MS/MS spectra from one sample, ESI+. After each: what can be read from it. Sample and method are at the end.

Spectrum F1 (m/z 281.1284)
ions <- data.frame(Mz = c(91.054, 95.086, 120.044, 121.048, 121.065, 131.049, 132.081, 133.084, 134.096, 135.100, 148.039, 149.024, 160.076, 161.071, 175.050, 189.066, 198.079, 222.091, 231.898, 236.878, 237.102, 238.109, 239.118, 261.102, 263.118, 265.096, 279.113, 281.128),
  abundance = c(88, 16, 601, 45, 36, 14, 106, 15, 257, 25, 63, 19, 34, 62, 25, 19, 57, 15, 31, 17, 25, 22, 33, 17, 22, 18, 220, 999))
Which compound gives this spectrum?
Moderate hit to cyclopeptine, CN1C(=O)c2ccccc2NC(=O)C1Cc1ccccc1; C17H16N2O2 as [M+H]+. The formula is firmer than the structure. RT 242 s.
Peak formulas, by exact mass: 281.128 C17H17N2O2+ (precursor); 263.118 C17H15N2O+ (H2O lost); 222.091 C15H12NO+ (C2H5NO lost); 189.066 C10H9N2O2+ (C7H8 lost); 161.071 C9H9N2O+ (C8H8O lost); 160.076 C10H10NO+ (C7H7NO lost); 148.039 C8H6NO2+ (C9H11N lost); 134.096 C9H12N+ (C8H5NO2 lost); 131.049 C9H7O+ (C8H10N2O lost); 120.044 C7H6NO+ (C10H11NO lost); 91.054 C7H7+ (C10H10N2O2 lost)

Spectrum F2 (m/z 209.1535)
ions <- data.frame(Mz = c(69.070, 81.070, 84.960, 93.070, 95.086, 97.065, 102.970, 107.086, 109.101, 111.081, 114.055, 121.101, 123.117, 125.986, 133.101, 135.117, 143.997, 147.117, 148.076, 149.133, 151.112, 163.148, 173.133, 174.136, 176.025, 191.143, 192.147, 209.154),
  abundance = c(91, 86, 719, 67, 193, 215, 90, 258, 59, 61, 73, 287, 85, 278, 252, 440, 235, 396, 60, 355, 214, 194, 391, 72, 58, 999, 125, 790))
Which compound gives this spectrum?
Composition C13H21O2+; not identified further. Another ion of the same compound would help confirm this. RT 242 s.
Peak formulas, by exact mass: 209.154 C13H21O2+ (precursor); 191.143 C13H19O+ (H2O lost); 173.133 C13H17+ (2 H2O lost); 163.148 C12H19+ (CH2O2 lost); 151.112 C10H15O+ (C3H6O lost); 149.133 C11H17+ (C2H4O2 lost); 147.117 C11H15+ (C2H6O2 lost); 135.117 C10H15+ (C3H6O2 lost); 133.101 C10H13+ (C3H8O2 lost); 123.117 C9H15+ (C4H6O2 lost); 121.101 C9H13+ (C4H8O2 lost); 111.081 C7H11O+ (C6H10O lost); 109.101 C8H13+ (C5H8O2 lost); 107.086 C8H11+ (C5H10O2 lost); 97.065 C6H9O+ (C7H12O lost); 95.086 C7H11+ (C6H10O2 lost); 93.070 C7H9+ (C6H12O2 lost); 81.070 C6H9+ (C7H12O2 lost); 69.070 C5H9+ (C8H12O2 lost)

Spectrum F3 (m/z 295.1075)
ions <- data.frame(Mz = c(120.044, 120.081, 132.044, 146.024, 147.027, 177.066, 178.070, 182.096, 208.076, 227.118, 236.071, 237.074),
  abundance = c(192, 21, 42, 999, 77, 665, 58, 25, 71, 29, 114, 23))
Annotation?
[M+H]+ of cyclopenin (C17H14N2O3); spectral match. CN1C(=O)c2ccccc2NC(=O)C12OC2c1ccccc1. RT 245 s.
Peak formulas, by exact mass: 236.071 C15H10NO2+ (C2H5NO lost); 208.076 C14H10NO+ (C3H5NO2 lost); 182.096 C13H12N+ (C4H3NO3 lost); 177.066 C9H9N2O2+ (C8H6O lost); 132.044 C8H6NO+ (C9H9NO2 lost); 120.081 C8H10N+ phenylalanine immonium; 120.044 C7H6NO+ (C10H9NO2 lost)

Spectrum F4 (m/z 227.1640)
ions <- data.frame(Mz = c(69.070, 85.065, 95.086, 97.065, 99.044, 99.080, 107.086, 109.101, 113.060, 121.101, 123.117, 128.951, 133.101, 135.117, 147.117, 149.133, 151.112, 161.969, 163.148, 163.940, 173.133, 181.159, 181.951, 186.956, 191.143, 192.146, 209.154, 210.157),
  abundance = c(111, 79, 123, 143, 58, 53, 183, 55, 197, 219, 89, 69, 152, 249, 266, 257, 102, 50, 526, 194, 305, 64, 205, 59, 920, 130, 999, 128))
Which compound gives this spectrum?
Composition C13H23O3+; not identified further. RT 245 s.
Peak formulas, by exact mass: 209.154 C13H21O2+ (H2O lost); 191.143 C13H19O+ (2 H2O lost); 181.159 C12H21O+ (CH2O2 lost); 173.133 C13H17+ (3 H2O lost); 163.148 C12H19+ (CH2O2 + H2O lost); 151.112 C10H15O+ (C3H8O2 lost); 149.133 C11H17+ (C2H6O3 lost); 147.117 C11H15+ (C2H8O3 lost); 135.117 C10H15+ (C3H8O3 lost); 133.101 C10H13+ (C3H10O3 lost); 123.117 C9H15+ (C4H8O3 lost); 121.101 C9H13+ (C4H10O3 lost); 113.060 C6H9O2+ (C7H14O lost); 109.101 C8H13+ (C5H10O3 lost); 107.086 C8H11+ (C5H12O3 lost); 99.080 C6H11O+ (C7H12O2 lost); 99.044 C5H7O2+ (C8H16O lost); 97.065 C6H9O+ (C7H14O2 lost); 95.086 C7H11+ (C6H12O3 lost); 85.065 C5H9O+ (C8H14O2 lost); 69.070 C5H9+ (C8H14O3 lost)

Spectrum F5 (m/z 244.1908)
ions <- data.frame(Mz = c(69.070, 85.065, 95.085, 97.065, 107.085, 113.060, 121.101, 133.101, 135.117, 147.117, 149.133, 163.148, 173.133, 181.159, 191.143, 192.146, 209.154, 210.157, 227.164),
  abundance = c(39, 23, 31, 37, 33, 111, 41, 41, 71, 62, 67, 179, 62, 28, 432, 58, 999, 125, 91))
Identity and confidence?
Composition C13H26NO3+; not identified further. RT 245 s.
Peak formulas, by exact mass: 227.164 C13H23O3+ (NH3 lost); 209.154 C13H21O2+ (H2O + NH3 lost); 191.143 C13H19O+ (2 H2O + NH3 lost); 173.133 C13H17+ (H9NO3 lost); 163.148 C12H19+ (CH7NO3 lost); 149.133 C11H17+ (C2H9NO3 lost); 147.117 C11H15+ (C2H11NO3 lost); 135.117 C10H15+ (C3H11NO3 lost); 133.101 C10H13+ (C3H13NO3 lost); 121.101 C9H13+ (C4H13NO3 lost); 113.060 C6H9O2+ (C7H17NO lost)

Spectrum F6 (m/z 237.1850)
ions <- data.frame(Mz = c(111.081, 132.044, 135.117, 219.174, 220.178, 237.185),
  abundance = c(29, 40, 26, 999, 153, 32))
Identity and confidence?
C15H25O2+; most likely C15H24O2 as [M+H]+. No structure assigned. Class: Prenol lipids. RT 245 s.
Ranked candidates for C15H24O2 [M+H]+: 0.24 CC1=CC2C(CC1=O)C(C)CC(O)C2C(C)C; 0.21 Carissone, CC1=C2CC(C(C)(C)O)CCC2(C)CCC1=O; 0.04 11-hydroxyeremophil-1(10)-en-2-one, CC1CC(=O)C=C2CCC(C(C)(C)O)CC21C; 0.03 CC1CC(=O)C2=C1CC(C(C)(C)O)CCC2C; 0.48 something else
Peak formulas, by exact mass: 237.185 C15H25O2+ (precursor); 219.174 C15H23O+ (H2O lost)

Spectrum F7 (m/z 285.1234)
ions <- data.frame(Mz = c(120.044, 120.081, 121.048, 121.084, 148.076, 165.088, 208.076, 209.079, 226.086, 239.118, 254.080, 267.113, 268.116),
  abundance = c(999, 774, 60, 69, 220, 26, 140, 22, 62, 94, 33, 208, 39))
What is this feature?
C16H17N2O3+; most likely C16H16N2O3 as [M+H]+. No structure assigned. RT 248 s.
Ranked candidates for C16H16N2O3 [M+H]+: 0.11 CNC(=O)C(OC(=O)c1ccccc1N)c1ccccc1 (in silico); 0.89 something else
Peak formulas, by exact mass: 267.113 C16H15N2O2+ (H2O lost); 239.118 C15H15N2O+ (CH2O2 lost); 226.086 C14H12NO2+ (C2H5NO lost); 208.076 C14H10NO+ (C2H7NO2 lost); 148.076 C9H10NO+ (C7H7NO2 lost); 120.081 C8H10N+ (C8H7NO3 lost); 120.044 C7H6NO+ (C9H11NO2 lost)

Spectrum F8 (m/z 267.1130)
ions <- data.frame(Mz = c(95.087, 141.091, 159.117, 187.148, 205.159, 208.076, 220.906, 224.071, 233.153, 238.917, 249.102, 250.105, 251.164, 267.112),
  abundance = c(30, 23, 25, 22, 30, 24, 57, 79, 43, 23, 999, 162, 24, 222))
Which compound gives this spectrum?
Composition C16H15N2O2+; not identified further. RT 253 s.
Peak formulas, by exact mass: 267.112 C16H15N2O2+ (precursor); 249.102 C16H13N2O+ (H2O lost); 224.071 C14H10NO2+ (C2H5N lost)

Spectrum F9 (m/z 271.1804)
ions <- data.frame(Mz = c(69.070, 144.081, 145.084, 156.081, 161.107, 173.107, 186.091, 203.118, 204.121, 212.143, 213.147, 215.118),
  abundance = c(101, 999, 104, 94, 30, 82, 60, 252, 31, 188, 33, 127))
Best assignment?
C17H23N2O+; most likely C17H22N2O as [M+H]+. No structure assigned. Class: Indoles and derivatives. RT 255 s.
Ranked candidates for C17H22N2O [M+H]+: 0.17 N-[2-[2-(3-methylbut-2-enyl)-1H-indol-3-yl]ethyl]acetamide, CC(=O)NCCc1c(CC=C(C)C)[nH]c2ccccc12; 0.05 Brocaeloid C, C=CC(C)(C)c1[nH]c2ccccc2c1CCNC(C)=O; 0.78 something else
Peak formulas, by exact mass: 215.118 C13H15N2O+ (C4H8 lost); 212.143 C15H18N+ (C2H5NO lost); 203.118 C12H15N2O+ (C5H8 lost); 186.091 C12H12NO+ (C5H11N lost); 173.107 C11H13N2+ (C6H10O lost); 156.081 C11H10N+ (C6H13NO lost); 144.081 C10H10N+ (C7H13NO lost); 69.070 C5H9+

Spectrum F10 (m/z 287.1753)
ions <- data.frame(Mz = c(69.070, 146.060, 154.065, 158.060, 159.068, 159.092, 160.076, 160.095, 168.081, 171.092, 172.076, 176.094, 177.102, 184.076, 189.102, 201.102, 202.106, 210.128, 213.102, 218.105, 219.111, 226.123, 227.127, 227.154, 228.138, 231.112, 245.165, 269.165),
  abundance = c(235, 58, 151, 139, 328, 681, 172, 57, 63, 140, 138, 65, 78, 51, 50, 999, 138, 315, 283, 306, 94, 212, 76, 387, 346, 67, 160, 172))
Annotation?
C17H23N2O2+; most likely C17H22N2O2 as [M+H]+. No structure assigned. RT 255 s.
Peak formulas, by exact mass: 269.165 C17H21N2O+ (H2O lost); 245.165 C15H21N2O+ (C2H2O lost); 231.112 C13H15N2O2+ (C4H8 lost); 228.138 C15H18NO+ (C2H5NO lost); 227.154 C15H19N2+ (C2H4O2 lost); 226.123 C15H16NO+ (C2H7NO lost); 218.105 C12H14N2O2+•; 213.102 C13H13N2O+ (C4H10O lost); 210.128 C15H16N+ (C2H7NO2 lost); 201.102 C12H13N2O+ (C5H10O lost); 189.102 C11H13N2O+ (C6H10O lost); 184.076 C12H10NO+ (C5H13NO lost); 177.102 C10H13N2O+ (C7H10O lost); 172.076 C11H10NO+ (C6H13NO lost); 171.092 C11H11N2+ (C6H12O2 lost); 168.081 C12H10N+ (C5H13NO2 lost); 160.076 C10H10NO+ (C7H13NO lost); 159.092 C10H11N2+ (C7H12O2 lost); 159.068 C10H9NO+•; 158.060 C10H8NO+ (C7H15NO lost); 154.065 C11H8N+ (C6H15NO2 lost); 146.060 C9H8NO+ (C8H15NO lost); 69.070 C5H9+

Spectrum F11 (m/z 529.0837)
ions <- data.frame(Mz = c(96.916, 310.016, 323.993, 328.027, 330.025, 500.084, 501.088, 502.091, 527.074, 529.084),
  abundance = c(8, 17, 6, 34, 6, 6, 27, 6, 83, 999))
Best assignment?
No confident match or formula. RT 263 s.

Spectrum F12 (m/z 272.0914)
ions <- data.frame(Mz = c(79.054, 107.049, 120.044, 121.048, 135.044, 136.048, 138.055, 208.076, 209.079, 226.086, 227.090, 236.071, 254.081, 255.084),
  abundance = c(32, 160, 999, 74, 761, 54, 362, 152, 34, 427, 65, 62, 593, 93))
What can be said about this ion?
C15H14NO4+; most likely C15H13NO4 as [M+H]+. No structure assigned. RT 268 s.
Ranked candidates for C15H13NO4 [M+H]+: 0.28 2-[[carboxy(phenyl)methyl]amino]benzoic acid, O=C(O)c1ccccc1NC(C(=O)O)c1ccccc1; 0.72 something else
Peak formulas, by exact mass: 254.081 C15H12NO3+ (H2O lost); 236.071 C15H10NO2+ (2 H2O lost); 226.086 C14H12NO2+ (CH2O2 lost); 208.076 C14H10NO+ (CH2O2 + H2O lost); 138.055 C7H8NO2+ (C8H6O2 lost); 135.044 C8H7O2+ (C7H7NO2 lost); 120.044 C7H6NO+ (C8H8O3 lost); 107.049 C7H7O+ (C8H7NO3 lost)

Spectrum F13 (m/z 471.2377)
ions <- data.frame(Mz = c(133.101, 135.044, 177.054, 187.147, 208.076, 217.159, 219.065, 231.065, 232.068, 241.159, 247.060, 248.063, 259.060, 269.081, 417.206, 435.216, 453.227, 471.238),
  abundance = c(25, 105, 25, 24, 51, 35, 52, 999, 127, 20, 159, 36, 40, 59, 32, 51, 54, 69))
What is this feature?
C27H35O7+; most likely C27H34O7 as [M+H]+. No structure assigned. RT 268 s.
Ranked candidates for C27H34O7 [M+H]+: 0.06 Arigsugacin I, COc1ccc(-c2cc3c(c(=O)o2)CC2(O)C(C)(CCC4(O)C(C)(C)C(O)CCC24C)O3)cc1; 0.04 COc1ccc(-c2cc3c(c(=O)o2)C(O)C2C(C)(CCC4(O)C(C)(C)C(O)CCC24C)O3)cc1 (in silico); 0.90 something else
Peak formulas, by exact mass: 471.238 C27H35O7+ (precursor); 453.227 C27H33O6+ (H2O lost); 435.216 C27H31O5+ (2 H2O lost); 269.081 C16H13O4+; 259.060 C14H11O5+; 247.060 C13H11O5+; 231.065 C13H11O4+; 219.065 C12H11O4+; 135.044 C8H7O2+

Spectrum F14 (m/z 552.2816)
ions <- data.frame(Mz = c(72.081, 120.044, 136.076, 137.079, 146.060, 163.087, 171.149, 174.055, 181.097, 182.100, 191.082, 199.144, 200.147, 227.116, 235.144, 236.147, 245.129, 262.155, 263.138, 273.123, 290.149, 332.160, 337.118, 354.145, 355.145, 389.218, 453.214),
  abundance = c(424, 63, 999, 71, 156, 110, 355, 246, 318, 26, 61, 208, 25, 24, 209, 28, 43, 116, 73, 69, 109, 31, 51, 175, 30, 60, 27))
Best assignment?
Composition C29H38N5O6+; not identified further. RT 273 s.
Peak formulas, by exact mass: 389.218 C20H29N4O4+ (C9H9NO2 lost); 354.145 C19H20N3O4+ (C10H18N2O2 lost); 337.118 C19H17N2O4+; 273.123 C15H17N2O3+; 262.155 C14H20N3O2+; 245.129 C14H17N2O2+; 235.144 C13H19N2O2+; 199.144 C10H19N2O2+; 191.082 C10H11N2O2+; 181.097 C9H13N2O2+; 174.055 C10H8NO2+; 171.149 C9H19N2O+; 163.087 C9H11N2O+; 146.060 C9H8NO+; 136.076 C8H10NO+; 120.044 C7H6NO+; 72.081 C4H10N+

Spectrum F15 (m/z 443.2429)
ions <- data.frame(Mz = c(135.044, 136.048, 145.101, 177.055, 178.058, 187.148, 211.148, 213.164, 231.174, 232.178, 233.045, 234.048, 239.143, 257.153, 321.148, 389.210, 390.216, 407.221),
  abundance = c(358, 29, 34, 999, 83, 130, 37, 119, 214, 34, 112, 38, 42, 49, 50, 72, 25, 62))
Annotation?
C26H35O6+; most likely C26H34O6 as [M+H]+. No structure assigned. RT 273 s.
Peak formulas, by exact mass: 407.221 C26H31O4+ (2 H2O lost); 389.210 C26H29O3+ (3 H2O lost); 257.153 C17H21O2+ (C9H14O4 lost); 239.143 C17H19O+; 233.045 C12H9O5+; 231.174 C16H23O+; 213.164 C16H21+; 187.148 C14H19+; 177.055 C10H9O3+; 135.044 C8H7O2+

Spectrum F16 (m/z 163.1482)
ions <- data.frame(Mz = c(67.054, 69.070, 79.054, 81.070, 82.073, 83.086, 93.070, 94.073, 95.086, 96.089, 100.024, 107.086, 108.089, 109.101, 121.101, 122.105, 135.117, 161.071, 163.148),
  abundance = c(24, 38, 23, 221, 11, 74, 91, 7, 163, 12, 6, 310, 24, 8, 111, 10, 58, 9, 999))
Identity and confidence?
Composition C12H19+; not identified further. RT 273 s.
Peak formulas, by exact mass: 163.148 C12H19+ (precursor); 135.117 C10H15+ (C2H4 lost); 121.101 C9H13+ (C3H6 lost); 107.086 C8H11+ (C4H8 lost); 95.086 C7H11+ (C5H8 lost); 93.070 C7H9+ (C5H10 lost); 83.086 C6H11+ (C6H8 lost); 81.070 C6H9+ (C6H10 lost); 79.054 C6H7+ (C6H12 lost); 69.070 C5H9+ (C7H10 lost); 67.054 C5H7+ (C7H12 lost)

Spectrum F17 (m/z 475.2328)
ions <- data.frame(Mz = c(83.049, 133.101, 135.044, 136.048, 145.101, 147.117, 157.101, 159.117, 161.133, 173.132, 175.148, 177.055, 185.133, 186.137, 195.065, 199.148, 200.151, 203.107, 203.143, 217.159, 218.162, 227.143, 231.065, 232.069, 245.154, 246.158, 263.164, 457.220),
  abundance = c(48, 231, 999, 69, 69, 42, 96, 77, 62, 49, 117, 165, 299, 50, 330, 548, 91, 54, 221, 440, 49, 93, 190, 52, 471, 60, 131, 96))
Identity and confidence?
Ion formula probably C26H35O8+. RT 275 s.
Peak formulas, by exact mass: 263.164 C16H23O3+; 245.154 C16H21O2+; 231.065 C13H11O4+; 227.143 C16H19O+; 217.159 C15H21O+; 203.143 C14H19O+; 203.107 C13H15O2+; 199.148 C15H19+; 195.065 C10H11O4+; 185.133 C14H17+; 177.055 C10H9O3+; 175.148 C13H19+; 173.132 C13H17+; 161.133 C12H17+; 159.117 C12H15+; 157.101 C12H13+; 147.117 C11H15+; 145.101 C11H13+; 135.044 C8H7O2+; 133.101 C10H13+; 83.049 C5H7O+

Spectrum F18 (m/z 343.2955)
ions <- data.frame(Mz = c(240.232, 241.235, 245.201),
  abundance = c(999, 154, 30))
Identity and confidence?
Composition C19H39N2O3+; not identified further. Class: Carboxylic acids and derivatives. RT 278 s.
Peak formulas, by exact mass: 240.232 C15H30NO+ (C4H9NO2 lost)

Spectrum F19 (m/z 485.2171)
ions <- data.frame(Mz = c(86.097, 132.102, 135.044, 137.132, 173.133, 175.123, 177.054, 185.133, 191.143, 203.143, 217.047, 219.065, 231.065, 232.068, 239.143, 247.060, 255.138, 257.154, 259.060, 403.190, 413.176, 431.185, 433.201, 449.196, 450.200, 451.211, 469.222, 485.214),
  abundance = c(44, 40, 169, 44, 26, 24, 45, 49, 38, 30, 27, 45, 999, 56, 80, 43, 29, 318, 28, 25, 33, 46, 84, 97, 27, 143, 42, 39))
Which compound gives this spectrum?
Composition C27H33O8+; not identified further. RT 280 s.
Peak formulas, by exact mass: 485.214 C27H33O8+ (precursor); 449.196 C27H29O6+ (2 H2O lost); 431.185 C27H27O5+ (3 H2O lost); 257.154 C17H21O2+; 247.060 C13H11O5+; 239.143 C17H19O+; 231.065 C13H11O4+; 219.065 C12H11O4+; 185.133 C14H17+; 177.054 C10H9O3+; 137.132 C10H17+; 135.044 C8H7O2+

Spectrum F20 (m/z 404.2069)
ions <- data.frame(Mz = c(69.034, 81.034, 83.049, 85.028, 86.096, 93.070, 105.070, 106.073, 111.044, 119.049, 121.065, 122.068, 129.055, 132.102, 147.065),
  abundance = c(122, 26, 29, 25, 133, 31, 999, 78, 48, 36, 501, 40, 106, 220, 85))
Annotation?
Composition C22H30NO6+; not identified further. RT 283 s.
Peak formulas, by exact mass: 147.065 C6H11O4+; 129.055 C6H9O3+; 121.065 C8H9O+; 111.044 C6H7O2+; 105.070 C8H9+; 69.034 C4H5O+

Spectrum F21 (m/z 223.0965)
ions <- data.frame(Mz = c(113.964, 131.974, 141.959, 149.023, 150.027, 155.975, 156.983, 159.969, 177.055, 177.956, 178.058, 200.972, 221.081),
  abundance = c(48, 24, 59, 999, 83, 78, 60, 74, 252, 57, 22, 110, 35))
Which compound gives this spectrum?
Diethyl phthalate, CCOC(=O)c1ccccc1C(=O)OCC; C12H14O4, [M+H]+. No standard was run. RT 285 s.
Ranked candidates for C12H14O4 [M+H]+: 0.90 Diethyl phthalate, CCOC(=O)c1ccccc1C(=O)OCC; 0.10 something else
Peak formulas, by exact mass: 177.055 C10H9O3+ (C2H6O lost); 149.023 C8H5O3+ (C4H10O lost)

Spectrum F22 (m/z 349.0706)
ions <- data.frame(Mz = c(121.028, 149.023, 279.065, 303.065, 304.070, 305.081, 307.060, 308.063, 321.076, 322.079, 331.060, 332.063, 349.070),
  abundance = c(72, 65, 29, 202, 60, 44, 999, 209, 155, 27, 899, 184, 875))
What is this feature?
C20H13O6+; most likely C20H12O6 as [M+H]+. No structure assigned. RT 288 s.
Ranked candidates for C20H12O6 [M+H]+: 0.05 Sphaerolone, O=C1C=C2OC3(O)CC(=O)c4c(O)cccc4C3=C2c2cccc(O)c21; 0.03 8-acetyl-1,6,11-trihydroxytetracene-5,12-dione, CC(=O)c1ccc2c(O)c3c(c(O)c2c1)C(=O)c1cccc(O)c1C3=O; 0.03 O=C1C2=C3C(=O)c4c(O)cccc4C3(O)CC2C(=O)c2c(O)cccc21; 0.89 something else
Peak formulas, by exact mass: 349.070 C20H13O6+ (precursor); 331.060 C20H11O5+ (H2O lost); 321.076 C19H13O5+ (CO lost); 307.060 C18H11O5+ (C2H2O lost); 305.081 C19H13O4+ (CO2 lost); 303.065 C19H11O4+ (CH2O2 lost); 149.023 C8H5O3+; 121.028 C7H5O2+

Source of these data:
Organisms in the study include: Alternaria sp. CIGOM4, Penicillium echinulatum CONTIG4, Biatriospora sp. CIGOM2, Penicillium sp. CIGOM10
Mass spectrometer: Q Exactive Plus
Material: rice culture organic extract
Study: CIGOM SELECTED 15 g 20210726 MASSIVE
MassIVE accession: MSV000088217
